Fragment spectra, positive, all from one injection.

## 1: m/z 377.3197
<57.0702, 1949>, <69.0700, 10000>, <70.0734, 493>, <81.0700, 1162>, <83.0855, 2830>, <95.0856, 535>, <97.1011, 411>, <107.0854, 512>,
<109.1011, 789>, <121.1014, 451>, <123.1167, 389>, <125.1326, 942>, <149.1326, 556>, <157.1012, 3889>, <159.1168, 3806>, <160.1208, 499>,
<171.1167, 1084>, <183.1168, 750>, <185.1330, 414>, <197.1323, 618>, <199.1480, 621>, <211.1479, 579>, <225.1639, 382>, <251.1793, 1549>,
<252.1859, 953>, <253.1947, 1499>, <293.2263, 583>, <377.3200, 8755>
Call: The ion is C28H41+. Estimated probability 0.99. It comes off at 468 s.
Annotated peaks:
- 57.0702: C4H9+
- 69.0700: C5H9+
- 81.0700: C6H9+
- 83.0855: C6H11+
- 95.0856: C7H11+
- 97.1011: C7H13+
- 107.0854: C8H11+
- 109.1011: C8H13+
- 121.1014: C9H13+
- 125.1326: C9H17+
- 149.1326: C11H17+
- 157.1012: C12H13+
- 171.1167: C13H15+
- 183.1168: C14H15+ (loss of C14H26)
- 185.1330: C14H17+ (loss of C14H24)
- 197.1323: C15H17+ (loss of C13H24)
- 199.1480: C15H19+ (loss of C13H22)
- 211.1479: C16H19+ (loss of C12H22)
- 251.1793: C19H23+ (loss of C9H18)
- 253.1947: C19H25+ (loss of C9H16)
- 293.2263: C22H29+ (loss of C6H12)
- 377.3200: C28H41+ precursor

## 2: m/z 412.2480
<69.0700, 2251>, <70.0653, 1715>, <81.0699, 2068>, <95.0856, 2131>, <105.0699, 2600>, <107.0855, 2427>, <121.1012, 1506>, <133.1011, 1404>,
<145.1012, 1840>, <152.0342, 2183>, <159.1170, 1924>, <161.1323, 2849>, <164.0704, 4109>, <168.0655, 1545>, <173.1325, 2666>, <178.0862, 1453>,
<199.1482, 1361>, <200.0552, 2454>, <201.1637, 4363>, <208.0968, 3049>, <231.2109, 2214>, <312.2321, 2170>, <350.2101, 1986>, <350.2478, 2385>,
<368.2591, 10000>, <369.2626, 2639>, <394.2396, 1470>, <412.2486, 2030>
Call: Ion C25H34NO4+, likely [M+H]+ of C25H33NO4; structure open. Estimated probability 0.80. It comes off at 470 s.
Annotated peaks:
- 69.0700: C5H9+
- 70.0653: C4H8N+
- 81.0699: C6H9+
- 95.0856: C7H11+
- 105.0699: C8H9+
- 107.0855: C8H11+
- 121.1012: C9H13+
- 133.1011: C10H13+
- 145.1012: C11H13+
- 152.0342: C7H6NO3+
- 164.0704: C9H10NO2+
- 168.0655: C8H10NO3+
- 178.0862: C10H12NO2+
- 199.1482: C15H19+
- 201.1637: C15H21+
- 208.0968: C11H14NO3+
- 231.2109: C17H27+ (loss of C8H7NO4)
- 312.2321: C21H30NO+ (loss of C4H4O3)
- 350.2478: C24H32NO+ (loss of CH2O3)
- 368.2591: C24H34NO2+ (loss of CO2)
- 412.2486: C25H34NO4+ precursor

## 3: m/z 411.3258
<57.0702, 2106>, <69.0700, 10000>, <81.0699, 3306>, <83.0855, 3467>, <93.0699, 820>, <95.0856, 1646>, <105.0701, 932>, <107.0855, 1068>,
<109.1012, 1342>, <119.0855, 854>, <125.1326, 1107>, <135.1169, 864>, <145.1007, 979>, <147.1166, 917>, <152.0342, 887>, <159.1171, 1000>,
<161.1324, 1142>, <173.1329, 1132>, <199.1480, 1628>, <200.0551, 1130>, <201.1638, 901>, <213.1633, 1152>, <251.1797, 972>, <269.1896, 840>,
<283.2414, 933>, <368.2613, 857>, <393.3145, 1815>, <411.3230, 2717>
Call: The ion is C28H43O2+. Likely class: Steroids and steroid derivatives. Estimated probability 1.00. It comes off at 478 s.
Annotated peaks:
- 57.0702: C4H9+
- 69.0700: C5H9+
- 81.0699: C6H9+
- 83.0855: C6H11+
- 93.0699: C7H9+
- 95.0856: C7H11+
- 105.0701: C8H9+
- 107.0855: C8H11+
- 109.1012: C8H13+
- 119.0855: C9H11+
- 125.1326: C9H17+
- 135.1169: C10H15+
- 145.1007: C11H13+
- 147.1166: C11H15+
- 199.1480: C15H19+
- 201.1638: C15H21+
- 213.1633: C16H21+ (loss of C12H22O2)
- 251.1797: C19H23+ (loss of C9H20O2)
- 269.1896: C19H25O+ (loss of C9H18O)
- 283.2414: C21H31+ (loss of C7H12O2)
- 393.3145: C28H41O+ (loss of H2O)
- 411.3230: C28H43O2+ precursor

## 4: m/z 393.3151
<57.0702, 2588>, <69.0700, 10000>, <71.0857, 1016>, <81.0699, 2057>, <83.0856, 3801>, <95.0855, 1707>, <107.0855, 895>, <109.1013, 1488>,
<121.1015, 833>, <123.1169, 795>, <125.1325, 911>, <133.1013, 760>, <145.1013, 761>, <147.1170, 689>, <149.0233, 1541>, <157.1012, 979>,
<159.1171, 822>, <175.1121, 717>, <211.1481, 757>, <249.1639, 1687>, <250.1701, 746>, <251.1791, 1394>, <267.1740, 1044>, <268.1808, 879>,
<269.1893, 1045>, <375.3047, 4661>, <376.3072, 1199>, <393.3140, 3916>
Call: The ion is C28H41O+. Estimated probability 0.97. Possibly an in-source product of scan 3. It comes off at 478 s.
Annotated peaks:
- 57.0702: C4H9+
- 69.0700: C5H9+
- 71.0857: C5H11+
- 81.0699: C6H9+
- 83.0856: C6H11+
- 95.0855: C7H11+
- 107.0855: C8H11+
- 109.1013: C8H13+
- 121.1015: C9H13+
- 123.1169: C9H15+
- 125.1325: C9H17+
- 133.1013: C10H13+
- 145.1013: C11H13+
- 147.1170: C11H15+
- 157.1012: C12H13+
- 175.1121: C12H15O+
- 211.1481: C16H19+ (loss of C12H22O)
- 249.1639: C19H21+ (loss of C9H20O)
- 251.1791: C19H23+ (loss of C9H18O)
- 267.1740: C19H23O+ (loss of C9H18)
- 269.1893: C19H25O+ (loss of C9H16)
- 375.3047: C28H39+ (loss of H2O)
- 393.3140: C28H41O+ precursor

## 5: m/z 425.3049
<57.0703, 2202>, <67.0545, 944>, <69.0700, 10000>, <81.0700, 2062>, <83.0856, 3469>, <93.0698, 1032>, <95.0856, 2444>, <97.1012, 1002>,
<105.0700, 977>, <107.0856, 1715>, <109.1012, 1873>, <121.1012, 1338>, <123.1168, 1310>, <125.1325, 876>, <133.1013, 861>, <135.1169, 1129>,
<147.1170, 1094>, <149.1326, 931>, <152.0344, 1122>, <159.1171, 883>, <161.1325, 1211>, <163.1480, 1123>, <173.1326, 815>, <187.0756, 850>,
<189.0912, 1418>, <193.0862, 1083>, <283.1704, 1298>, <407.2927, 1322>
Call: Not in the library, but it fragments like Ergosterol peroxide (CC(C)C(C)C=CC(C)C1CCC2C1(C)CCC1C23C=CC2(CC(O)CCC12C)OO3) offset by -4.0313 = -H4. Likely C28H40O3, observed as [M+H]+. The scaffold is a hypothesis. It comes off at 480 s.
Annotated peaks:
- 57.0703: C4H9+
- 67.0545: C5H7+
- 69.0700: C5H9+
- 81.0700: C6H9+
- 83.0856: C6H11+
- 93.0698: C7H9+
- 95.0856: C7H11+
- 97.1012: C7H13+
- 105.0700: C8H9+
- 107.0856: C8H11+
- 109.1012: C8H13+
- 121.1012: C9H13+
- 123.1168: C9H15+
- 133.1013: C10H13+
- 135.1169: C10H15+
- 147.1170: C11H15+
- 149.1326: C11H17+
- 163.1480: C12H19+
- 187.0756: C12H11O2+

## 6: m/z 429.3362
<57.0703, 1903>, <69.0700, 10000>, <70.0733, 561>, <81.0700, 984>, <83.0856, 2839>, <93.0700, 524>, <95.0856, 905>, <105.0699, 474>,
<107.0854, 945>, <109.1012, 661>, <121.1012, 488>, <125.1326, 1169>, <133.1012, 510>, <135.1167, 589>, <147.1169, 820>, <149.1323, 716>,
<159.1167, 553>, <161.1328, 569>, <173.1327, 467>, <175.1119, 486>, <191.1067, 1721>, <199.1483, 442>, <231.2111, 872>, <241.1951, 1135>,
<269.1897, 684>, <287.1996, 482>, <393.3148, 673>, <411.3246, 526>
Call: [M+H]+ of C28H44O3. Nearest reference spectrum Ergosterol peroxide, CC(C)C(C)C=CC(C)C1CCC2C1(C)CCC1C23C=CC2(CC(O)CCC12C)OO3; the fit is partial, so an isomer is as likely. Class: Lipids and lipid-like molecules > Steroids and steroid derivatives. It comes off at 483 s.
Annotated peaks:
- 57.0703: C4H9+
- 69.0700: C5H9+
- 81.0700: C6H9+
- 83.0856: C6H11+
- 93.0700: C7H9+
- 95.0856: C7H11+
- 105.0699: C8H9+
- 107.0854: C8H11+
- 109.1012: C8H13+
- 121.1012: C9H13+
- 133.1012: C10H13+
- 135.1167: C10H15+
- 147.1169: C11H15+
- 149.1323: C11H17+
- 175.1119: C12H15O+
- 191.1067: C12H15O2+
- 199.1483: C15H19+
- 269.1897: C19H25O+ (loss of C9H20O2)
- 393.3148: C28H41O+ (loss of 2 H2O)
- 411.3246: C28H43O2+ (loss of H2O)

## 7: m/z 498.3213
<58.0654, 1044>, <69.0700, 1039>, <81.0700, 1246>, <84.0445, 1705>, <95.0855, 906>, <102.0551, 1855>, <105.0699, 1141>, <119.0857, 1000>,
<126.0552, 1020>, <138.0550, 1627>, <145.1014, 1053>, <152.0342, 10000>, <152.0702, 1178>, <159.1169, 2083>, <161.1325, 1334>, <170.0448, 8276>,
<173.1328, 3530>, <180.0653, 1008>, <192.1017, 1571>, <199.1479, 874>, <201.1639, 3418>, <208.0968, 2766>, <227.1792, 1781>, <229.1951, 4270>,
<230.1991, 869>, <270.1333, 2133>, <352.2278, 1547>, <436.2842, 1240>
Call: The ion is C30H44NO5+. Estimated probability 0.93. It comes off at 483 s.
Annotated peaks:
- 58.0654: C3H8N+
- 69.0700: C5H9+
- 81.0700: C6H9+
- 84.0445: C4H6NO+
- 95.0855: C7H11+
- 102.0551: C4H8NO2+
- 105.0699: C8H9+
- 119.0857: C9H11+
- 126.0552: C6H8NO2+
- 138.0550: C7H8NO2+
- 145.1014: C11H13+
- 152.0342: C7H6NO3+
- 152.0702: C8H10NO2+
- 170.0448: C7H8NO4+
- 180.0653: C9H10NO3+
- 192.1017: C11H14NO2+
- 199.1479: C15H19+
- 201.1639: C15H21+
- 208.0968: C11H14NO3+
- 227.1792: C17H23+
- 229.1951: C17H25+
- 270.1333: C13H20NO5+
- 352.2278: C23H30NO2+ (loss of C7H14O3)
- 436.2842: C28H38NO3+ (loss of C2H6O2)

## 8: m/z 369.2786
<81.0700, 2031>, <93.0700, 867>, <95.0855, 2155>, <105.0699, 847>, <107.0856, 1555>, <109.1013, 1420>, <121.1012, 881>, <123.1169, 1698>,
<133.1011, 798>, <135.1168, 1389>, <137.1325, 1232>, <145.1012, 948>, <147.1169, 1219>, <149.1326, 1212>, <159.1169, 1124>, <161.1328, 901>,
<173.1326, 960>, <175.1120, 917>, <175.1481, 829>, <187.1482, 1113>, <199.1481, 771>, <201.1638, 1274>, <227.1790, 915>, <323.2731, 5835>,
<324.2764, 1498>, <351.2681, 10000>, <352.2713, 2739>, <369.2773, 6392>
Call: Ion formula probably C25H37O2+. Estimated probability 0.80. It comes off at 486 s.
Annotated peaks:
- 81.0700: C6H9+
- 93.0700: C7H9+
- 95.0855: C7H11+
- 105.0699: C8H9+
- 107.0856: C8H11+
- 109.1013: C8H13+
- 121.1012: C9H13+
- 123.1169: C9H15+
- 133.1011: C10H13+
- 135.1168: C10H15+
- 137.1325: C10H17+
- 145.1012: C11H13+
- 147.1169: C11H15+
- 149.1326: C11H17+
- 175.1120: C12H15O+ (loss of C13H22O)
- 175.1481: C13H19+ (loss of C12H18O2)
- 187.1482: C14H19+ (loss of C11H18O2)
- 199.1481: C15H19+ (loss of C10H18O2)
- 201.1638: C15H21+ (loss of C10H16O2)
- 227.1790: C17H23+ (loss of C8H14O2)
- 323.2731: C24H35+ (loss of CH2O2)
- 351.2681: C25H35O+ (loss of H2O)
- 369.2773: C25H37O2+ precursor

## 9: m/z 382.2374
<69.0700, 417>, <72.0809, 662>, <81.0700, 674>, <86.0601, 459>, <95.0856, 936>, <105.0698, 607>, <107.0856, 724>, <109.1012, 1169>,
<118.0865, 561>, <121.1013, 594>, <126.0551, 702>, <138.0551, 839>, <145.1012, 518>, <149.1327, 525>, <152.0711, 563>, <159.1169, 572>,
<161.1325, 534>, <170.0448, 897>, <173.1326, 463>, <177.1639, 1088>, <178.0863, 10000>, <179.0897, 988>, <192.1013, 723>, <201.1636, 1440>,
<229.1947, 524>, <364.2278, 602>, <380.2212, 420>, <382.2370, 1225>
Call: The ion is C24H32NO3+. Estimated probability 1.00. It comes off at 486 s.
Annotated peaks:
- 69.0700: C5H9+
- 72.0809: C4H10N+
- 81.0700: C6H9+
- 86.0601: C4H8NO+
- 95.0856: C7H11+
- 105.0698: C8H9+
- 107.0856: C8H11+
- 109.1012: C8H13+
- 118.0865: C5H12NO2+
- 121.1013: C9H13+
- 126.0551: C6H8NO2+
- 138.0551: C7H8NO2+
- 145.1012: C11H13+
- 149.1327: C11H17+
- 152.0711: C8H10NO2+
- 177.1639: C13H21+
- 178.0863: C10H12NO2+
- 192.1013: C11H14NO2+ (loss of C13H18O)
- 201.1636: C15H21+ (loss of C9H11NO3)
- 229.1947: C17H25+ (loss of C7H7NO3)
- 364.2278: C24H30NO2+ (loss of H2O)
- 382.2370: C24H32NO3+ precursor
Chance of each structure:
- CC=CC=CC1C=CC2CC(C)CCC2C1(C)C(=O)c1c(O)[nH]c(C(C)O)c1O as [M+H-H2O]+ (0.06)
- CC=CC=CC1C=CC2CC(C)CCC2C1(C)C(=O)C1=C(O)C(=CC)NC1=O as [M+H]+ (in silico) (0.04)
- not listed (0.90)

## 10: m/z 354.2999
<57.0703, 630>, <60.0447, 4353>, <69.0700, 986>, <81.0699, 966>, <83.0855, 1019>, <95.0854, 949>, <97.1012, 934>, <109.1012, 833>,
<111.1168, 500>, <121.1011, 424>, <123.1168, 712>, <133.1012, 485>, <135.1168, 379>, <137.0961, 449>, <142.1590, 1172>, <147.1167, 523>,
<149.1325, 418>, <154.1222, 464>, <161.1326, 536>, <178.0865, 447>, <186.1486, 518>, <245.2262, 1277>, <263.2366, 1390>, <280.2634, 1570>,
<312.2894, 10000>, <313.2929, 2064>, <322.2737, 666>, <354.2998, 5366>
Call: The ion is C21H40NO3+. Likely class: Fatty Acyls. Estimated probability 1.00. It comes off at 486 s.
Annotated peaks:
- 57.0703: C4H9+
- 60.0447: C2H6NO+
- 69.0700: C5H9+
- 81.0699: C6H9+
- 83.0855: C6H11+
- 95.0854: C7H11+
- 97.1012: C7H13+
- 109.1012: C8H13+
- 111.1168: C8H15+
- 121.1011: C9H13+
- 123.1168: C9H15+
- 133.1012: C10H13+
- 137.0961: C9H13O+
- 142.1590: C9H20N+
- 147.1167: C11H15+
- 149.1325: C11H17+
- 154.1222: C9H16NO+
- 186.1486: C10H20NO2+ (loss of C11H20O)
- 245.2262: C18H29+ (loss of C3H11NO3)
- 263.2366: C18H31O+ (loss of C3H9NO2)
- 280.2634: C18H34NO+ (loss of C3H6O2)
- 312.2894: C19H38NO2+ (loss of C2H2O)
- 322.2737: C20H36NO2+ (loss of CH4O)
- 354.2998: C21H40NO3+ precursor

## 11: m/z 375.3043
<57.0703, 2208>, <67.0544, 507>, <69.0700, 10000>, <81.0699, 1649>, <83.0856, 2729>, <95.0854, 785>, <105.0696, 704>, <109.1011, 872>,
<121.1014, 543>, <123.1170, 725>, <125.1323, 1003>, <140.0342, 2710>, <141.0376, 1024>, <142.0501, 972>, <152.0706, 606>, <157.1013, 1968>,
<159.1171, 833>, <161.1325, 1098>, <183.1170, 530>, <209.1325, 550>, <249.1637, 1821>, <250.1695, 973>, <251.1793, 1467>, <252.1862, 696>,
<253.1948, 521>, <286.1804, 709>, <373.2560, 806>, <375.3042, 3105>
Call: The ion is C28H39+. Estimated probability 0.97. It comes off at 488 s.
Annotated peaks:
- 57.0703: C4H9+
- 67.0544: C5H7+
- 69.0700: C5H9+
- 81.0699: C6H9+
- 83.0856: C6H11+
- 95.0854: C7H11+
- 105.0696: C8H9+
- 109.1011: C8H13+
- 121.1014: C9H13+
- 123.1170: C9H15+
- 125.1323: C9H17+
- 157.1013: C12H13+
- 183.1170: C14H15+ (loss of C14H24)
- 209.1325: C16H17+ (loss of C12H22)
- 249.1637: C19H21+ (loss of C9H18)
- 251.1793: C19H23+ (loss of C9H16)
- 253.1948: C19H25+ (loss of C9H14)
- 375.3042: C28H39+ precursor

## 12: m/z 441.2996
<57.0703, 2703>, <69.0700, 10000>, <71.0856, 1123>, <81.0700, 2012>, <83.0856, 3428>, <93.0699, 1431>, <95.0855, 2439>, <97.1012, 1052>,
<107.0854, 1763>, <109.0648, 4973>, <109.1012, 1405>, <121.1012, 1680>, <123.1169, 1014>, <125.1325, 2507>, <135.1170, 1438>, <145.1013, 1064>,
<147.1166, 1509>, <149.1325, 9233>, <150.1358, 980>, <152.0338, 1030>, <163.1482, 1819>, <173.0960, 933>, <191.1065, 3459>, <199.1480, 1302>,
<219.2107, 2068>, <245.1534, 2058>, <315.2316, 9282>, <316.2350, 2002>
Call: Ion formula probably C28H41O4+. Estimated probability 0.88. It comes off at 488 s.
Annotated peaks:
- 57.0703: C4H9+
- 69.0700: C5H9+
- 71.0856: C5H11+
- 81.0700: C6H9+
- 83.0856: C6H11+
- 93.0699: C7H9+
- 95.0855: C7H11+
- 97.1012: C7H13+
- 107.0854: C8H11+
- 109.0648: C7H9O+
- 109.1012: C8H13+
- 121.1012: C9H13+
- 123.1169: C9H15+
- 125.1325: C9H17+
- 135.1170: C10H15+
- 145.1013: C11H13+
- 147.1166: C11H15+
- 149.1325: C11H17+
- 163.1482: C12H19+
- 173.0960: C12H13O+
- 191.1065: C12H15O2+
- 199.1480: C15H19+
- 219.2107: C16H27+
- 245.1534: C16H21O2+ (loss of C12H20O2)
- 315.2316: C21H31O2+ (loss of C7H10O2)

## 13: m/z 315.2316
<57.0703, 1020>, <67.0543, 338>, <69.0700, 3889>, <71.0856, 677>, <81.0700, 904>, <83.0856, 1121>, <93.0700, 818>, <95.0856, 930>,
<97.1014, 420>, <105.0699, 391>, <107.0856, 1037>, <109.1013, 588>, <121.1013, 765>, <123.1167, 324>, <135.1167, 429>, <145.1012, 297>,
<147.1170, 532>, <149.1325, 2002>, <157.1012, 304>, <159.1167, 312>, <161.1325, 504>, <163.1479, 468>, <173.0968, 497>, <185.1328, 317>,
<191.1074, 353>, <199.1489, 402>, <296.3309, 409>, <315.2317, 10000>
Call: The ion is C21H31O2+. Estimated probability 1.00. It comes off at 491 s.
Annotated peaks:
- 57.0703: C4H9+
- 67.0543: C5H7+
- 69.0700: C5H9+
- 71.0856: C5H11+
- 81.0700: C6H9+
- 83.0856: C6H11+
- 93.0700: C7H9+
- 95.0856: C7H11+
- 97.1014: C7H13+
- 105.0699: C8H9+
- 107.0856: C8H11+
- 109.1013: C8H13+
- 121.1013: C9H13+ (loss of C12H18O2)
- 123.1167: C9H15+ (loss of C12H16O2)
- 135.1167: C10H15+ (loss of C11H16O2)
- 145.1012: C11H13+ (loss of C10H18O2)
- 147.1170: C11H15+ (loss of C10H16O2)
- 149.1325: C11H17+ (loss of C10H14O2)
- 157.1012: C12H13+ (loss of C9H18O2)
- 163.1479: C12H19+ (loss of C9H12O2)
- 173.0968: C12H13O+ (loss of C9H18O)
- 185.1328: C14H17+ (loss of C7H14O2)
- 191.1074: C12H15O2+ (loss of C9H16)
- 199.1489: C15H19+ (loss of C6H12O2)
- 315.2317: C21H31O2+ precursor

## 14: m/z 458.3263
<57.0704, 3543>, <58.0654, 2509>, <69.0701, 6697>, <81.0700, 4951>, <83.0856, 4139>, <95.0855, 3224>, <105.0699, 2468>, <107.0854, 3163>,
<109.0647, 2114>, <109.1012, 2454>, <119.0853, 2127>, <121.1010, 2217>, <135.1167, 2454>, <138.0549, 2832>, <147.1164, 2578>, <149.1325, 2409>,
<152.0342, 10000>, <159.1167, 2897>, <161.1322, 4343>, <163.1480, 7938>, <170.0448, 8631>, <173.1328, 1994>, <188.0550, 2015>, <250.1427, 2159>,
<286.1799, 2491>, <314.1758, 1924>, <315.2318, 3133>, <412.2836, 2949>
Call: Ion formula probably C28H44NO4+. Estimated probability 0.84. It comes off at 493 s.
Annotated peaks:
- 57.0704: C4H9+
- 58.0654: C3H8N+
- 69.0701: C5H9+
- 81.0700: C6H9+
- 83.0856: C6H11+
- 95.0855: C7H11+
- 105.0699: C8H9+
- 107.0854: C8H11+
- 109.0647: C7H9O+
- 109.1012: C8H13+
- 119.0853: C9H11+
- 121.1010: C9H13+
- 135.1167: C10H15+
- 138.0549: C7H8NO2+
- 147.1164: C11H15+
- 149.1325: C11H17+
- 152.0342: C7H6NO3+
- 163.1480: C12H19+
- 170.0448: C7H8NO4+
- 286.1799: C18H24NO2+ (loss of C10H20O2)
- 314.1758: C19H24NO3+ (loss of C9H20O)
- 315.2318: C21H31O2+ (loss of C7H13NO2)
- 412.2836: C26H38NO3+ (loss of C2H6O)

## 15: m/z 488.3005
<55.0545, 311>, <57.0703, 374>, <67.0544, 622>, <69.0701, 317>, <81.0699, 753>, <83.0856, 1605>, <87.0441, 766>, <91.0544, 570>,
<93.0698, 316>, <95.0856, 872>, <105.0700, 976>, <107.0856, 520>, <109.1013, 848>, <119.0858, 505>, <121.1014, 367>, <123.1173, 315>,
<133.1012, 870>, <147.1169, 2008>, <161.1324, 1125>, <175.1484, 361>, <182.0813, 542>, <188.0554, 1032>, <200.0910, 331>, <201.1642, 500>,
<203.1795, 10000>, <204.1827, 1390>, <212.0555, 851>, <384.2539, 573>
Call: The ion is C28H42NO6+. Estimated probability 0.91. It comes off at 494 s.
Annotated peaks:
- 67.0544: C5H7+
- 81.0699: C6H9+
- 83.0856: C6H11+
- 87.0441: C4H7O2+
- 91.0544: C7H7+
- 95.0856: C7H11+
- 105.0700: C8H9+
- 107.0856: C8H11+
- 109.1013: C8H13+
- 119.0858: C9H11+
- 133.1012: C10H13+
- 147.1169: C11H15+
- 182.0813: C9H12NO3+
- 188.0554: C7H10NO5+
- 201.1642: C15H21+
- 203.1795: C15H23+
- 212.0555: C9H10NO5+
- 384.2539: C24H34NO3+ (loss of C4H8O3)

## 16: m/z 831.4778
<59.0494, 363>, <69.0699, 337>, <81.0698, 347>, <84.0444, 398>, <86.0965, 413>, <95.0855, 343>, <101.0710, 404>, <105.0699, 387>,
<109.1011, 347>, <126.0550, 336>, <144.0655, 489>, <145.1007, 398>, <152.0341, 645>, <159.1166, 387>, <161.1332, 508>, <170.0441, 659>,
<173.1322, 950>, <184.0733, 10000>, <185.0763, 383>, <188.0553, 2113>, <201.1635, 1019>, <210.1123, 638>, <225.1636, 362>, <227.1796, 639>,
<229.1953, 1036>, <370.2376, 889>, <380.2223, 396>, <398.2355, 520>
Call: Unknown. It comes off at 499 s.

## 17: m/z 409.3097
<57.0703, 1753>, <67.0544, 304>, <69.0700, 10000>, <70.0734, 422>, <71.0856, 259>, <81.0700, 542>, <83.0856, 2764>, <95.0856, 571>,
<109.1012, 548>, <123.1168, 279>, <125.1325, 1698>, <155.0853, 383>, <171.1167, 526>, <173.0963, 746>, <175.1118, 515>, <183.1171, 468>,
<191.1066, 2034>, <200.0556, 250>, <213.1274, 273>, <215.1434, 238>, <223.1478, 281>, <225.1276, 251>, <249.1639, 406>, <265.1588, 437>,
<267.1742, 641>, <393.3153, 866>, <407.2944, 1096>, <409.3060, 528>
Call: The ion is C28H41O2+. Estimated probability 0.97. It comes off at 499 s.
Annotated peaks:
- 57.0703: C4H9+
- 69.0700: C5H9+
- 81.0700: C6H9+
- 83.0856: C6H11+
- 95.0856: C7H11+
- 109.1012: C8H13+
- 125.1325: C9H17+
- 171.1167: C13H15+
- 173.0963: C12H13O+
- 175.1118: C12H15O+
- 183.1171: C14H15+
- 191.1066: C12H15O2+
- 249.1639: C19H21+ (loss of C9H20O2)
- 265.1588: C19H21O+ (loss of C9H20O)
- 267.1742: C19H23O+ (loss of C9H18O)
- 409.3060: C28H41O2+ precursor
Chance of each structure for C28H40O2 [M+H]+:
- Tricholimbrin C, Cc1c2c(cc3c1CCC1(C)C3C(=O)CC1C(C)C=CC(C)C(C)C)CCC(O)C2 (0.07)
- Citreoanthrasteroide A, Cc1c2c(cc3c1C(=O)CC1(C)C3CCC1C(C)C=CC(C)C(C)C)CCC(O)C2 (0.03)
- not listed (0.90)

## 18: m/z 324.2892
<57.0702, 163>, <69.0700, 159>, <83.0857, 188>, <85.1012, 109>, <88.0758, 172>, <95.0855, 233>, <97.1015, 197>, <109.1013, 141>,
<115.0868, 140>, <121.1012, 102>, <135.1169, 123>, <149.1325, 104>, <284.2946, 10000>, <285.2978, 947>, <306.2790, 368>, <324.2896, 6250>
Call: The ion is C20H38NO2+. Estimated probability 0.99. It comes off at 499 s.

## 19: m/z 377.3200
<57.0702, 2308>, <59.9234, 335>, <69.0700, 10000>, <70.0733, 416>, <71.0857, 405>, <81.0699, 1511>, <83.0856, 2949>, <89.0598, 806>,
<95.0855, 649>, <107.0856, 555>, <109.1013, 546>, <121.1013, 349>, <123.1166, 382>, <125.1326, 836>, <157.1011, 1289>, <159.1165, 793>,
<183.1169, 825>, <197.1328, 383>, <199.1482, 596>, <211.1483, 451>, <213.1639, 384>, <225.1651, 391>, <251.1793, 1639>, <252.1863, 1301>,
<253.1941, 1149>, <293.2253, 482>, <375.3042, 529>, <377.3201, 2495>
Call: The ion is C28H41+. Likely class: Steroids and steroid derivatives. Estimated probability 1.00. It comes off at 504 s.
Annotated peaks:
- 57.0702: C4H9+
- 69.0700: C5H9+
- 71.0857: C5H11+
- 81.0699: C6H9+
- 83.0856: C6H11+
- 95.0855: C7H11+
- 107.0856: C8H11+
- 109.1013: C8H13+
- 125.1326: C9H17+
- 157.1011: C12H13+
- 183.1169: C14H15+ (loss of C14H26)
- 199.1482: C15H19+ (loss of C13H22)
- 211.1483: C16H19+ (loss of C12H22)
- 251.1793: C19H23+ (loss of C9H18)
- 252.1863: C19H24+•
- 377.3201: C28H41+ precursor

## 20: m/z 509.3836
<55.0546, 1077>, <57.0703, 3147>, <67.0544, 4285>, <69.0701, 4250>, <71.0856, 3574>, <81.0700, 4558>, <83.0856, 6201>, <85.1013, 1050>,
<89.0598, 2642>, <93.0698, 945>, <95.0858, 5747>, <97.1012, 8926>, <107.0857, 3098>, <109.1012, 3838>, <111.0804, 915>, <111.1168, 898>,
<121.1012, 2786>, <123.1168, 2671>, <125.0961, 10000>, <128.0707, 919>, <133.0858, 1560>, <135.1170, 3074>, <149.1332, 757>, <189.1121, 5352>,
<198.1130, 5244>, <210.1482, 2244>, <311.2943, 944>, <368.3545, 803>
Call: Ion formula probably C30H53O6+. Estimated probability 0.59. It comes off at 506 s.
Annotated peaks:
- 55.0546: C4H7+
- 57.0703: C4H9+
- 67.0544: C5H7+
- 69.0701: C5H9+
- 71.0856: C5H11+
- 81.0700: C6H9+
- 83.0856: C6H11+
- 85.1013: C6H13+
- 93.0698: C7H9+
- 95.0858: C7H11+
- 97.1012: C7H13+
- 107.0857: C8H11+
- 109.1012: C8H13+
- 111.0804: C7H11O+
- 111.1168: C8H15+
- 121.1012: C9H13+
- 123.1168: C9H15+
- 125.0961: C8H13O+
- 135.1170: C10H15+
- 149.1332: C11H17+
- 189.1121: C9H17O4+
- 311.2943: C20H39O2+ (loss of C10H14O4)

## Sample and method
Organisms in the study include: Alternaria sp. CIGOM4, Penicillium echinulatum CONTIG4, Biatriospora sp. CIGOM2, Penicillium sp. CIGOM10
MS platform: Q Exactive Plus
Material: fungal solid rice culture extract
Extract: methanol-chloroform 1:1, defatted with hexane
Data set: SELECTED DEEP SEA SEDIMENT FUNGI CIGOM 20211012
Accession: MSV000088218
